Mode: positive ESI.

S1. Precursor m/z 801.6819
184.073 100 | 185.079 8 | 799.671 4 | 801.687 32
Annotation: sphingomyelin; SM 41:1;O2; C46H93N2O6P; [M+H]+. Retention 361 s.

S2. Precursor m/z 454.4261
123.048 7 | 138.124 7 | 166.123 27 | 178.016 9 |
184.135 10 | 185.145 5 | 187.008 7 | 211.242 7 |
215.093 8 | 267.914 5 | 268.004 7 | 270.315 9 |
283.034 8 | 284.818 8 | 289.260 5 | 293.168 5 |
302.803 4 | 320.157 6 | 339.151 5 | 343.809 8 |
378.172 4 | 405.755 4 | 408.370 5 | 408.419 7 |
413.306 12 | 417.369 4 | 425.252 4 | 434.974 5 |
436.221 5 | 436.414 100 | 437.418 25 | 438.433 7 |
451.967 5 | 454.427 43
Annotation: Composition C28H56NO3+; not identified further. Confidence 0.91. Retention 352 s.
Peak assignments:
166.123 = C10H16NO+
184.135 = C10H18NO2+
211.242 = C15H31+
270.315 = C18H40N+ loss of C10H16O3
408.419 = C27H54NO+ loss of CH2O2
436.414 = C28H54NO2+ loss of H2O
454.427 = C28H56NO3+ precursor

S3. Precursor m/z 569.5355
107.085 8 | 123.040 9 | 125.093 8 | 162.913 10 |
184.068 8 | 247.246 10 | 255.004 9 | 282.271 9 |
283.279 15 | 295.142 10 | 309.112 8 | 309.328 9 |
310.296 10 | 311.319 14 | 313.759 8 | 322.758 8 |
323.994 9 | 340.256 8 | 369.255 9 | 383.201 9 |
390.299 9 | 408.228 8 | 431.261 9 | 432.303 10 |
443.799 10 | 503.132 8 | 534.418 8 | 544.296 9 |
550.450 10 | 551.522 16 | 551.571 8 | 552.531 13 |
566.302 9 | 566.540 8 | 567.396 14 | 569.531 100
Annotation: Unknown. Retention 327 s.

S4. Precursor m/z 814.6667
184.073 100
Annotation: Formula only (level 4): ion C47H93NO7P+; adduct uncertain. Retention 340 s.

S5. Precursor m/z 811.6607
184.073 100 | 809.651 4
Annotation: Lipid SM 42:3;O2 (C47H91N2O6P, [M+H]+); chains and positions are not fixed. Confidence 1.00. Retention 337 s.
Peak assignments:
184.073 = C5H15NO4P+

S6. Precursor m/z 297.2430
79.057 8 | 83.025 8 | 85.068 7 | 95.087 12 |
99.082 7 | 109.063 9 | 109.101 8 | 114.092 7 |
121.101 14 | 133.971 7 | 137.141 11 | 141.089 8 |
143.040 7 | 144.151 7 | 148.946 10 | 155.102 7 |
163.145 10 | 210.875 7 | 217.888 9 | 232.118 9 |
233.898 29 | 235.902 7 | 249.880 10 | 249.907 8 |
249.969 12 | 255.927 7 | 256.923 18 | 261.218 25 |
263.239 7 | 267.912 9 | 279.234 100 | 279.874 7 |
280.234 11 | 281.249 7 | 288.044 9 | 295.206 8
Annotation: Composition C18H33O3+; not identified further. Confidence 0.97. Retention 279 s.
Peak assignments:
95.087 = C7H11+
99.082 = C6H11O+ loss of C12H22O2
109.063 = C7H9O+ loss of C11H24O2
109.101 = C8H13+ loss of C10H20O3
121.101 = C9H13+ loss of C9H20O3
261.218 = C18H29O+ loss of 2 H2O
279.234 = C18H31O2+ loss of H2O

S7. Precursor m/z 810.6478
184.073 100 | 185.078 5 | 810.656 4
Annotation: Composition C47H89NO7P+; not identified further. Class: Glycerophospholipids. Confidence 0.98. Retention 362 s.
Peak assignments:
184.073 = C5H15NO4P+

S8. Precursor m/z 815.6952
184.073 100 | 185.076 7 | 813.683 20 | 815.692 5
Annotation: Ion C47H96N2O6P+, likely [M+H]+ of C47H95N2O6P; structure open. Class: Sphingolipids. Confidence 0.91. Retention 360 s.
Peak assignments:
184.073 = C5H15NO4P+
815.692 = C47H96N2O6P+ precursor

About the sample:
Sample origin: Homo sapiens
Mass spectrometer: maXis
Preparation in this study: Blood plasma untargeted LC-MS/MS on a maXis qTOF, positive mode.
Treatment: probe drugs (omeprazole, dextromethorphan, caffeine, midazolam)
Time: 300 min after dosing
Method: LC-MS/MS positive mode maXis
Material: blood plasma
Clinical group: before antibiotics
Dataset: INN - Drug Metabolism Blood
Keywords: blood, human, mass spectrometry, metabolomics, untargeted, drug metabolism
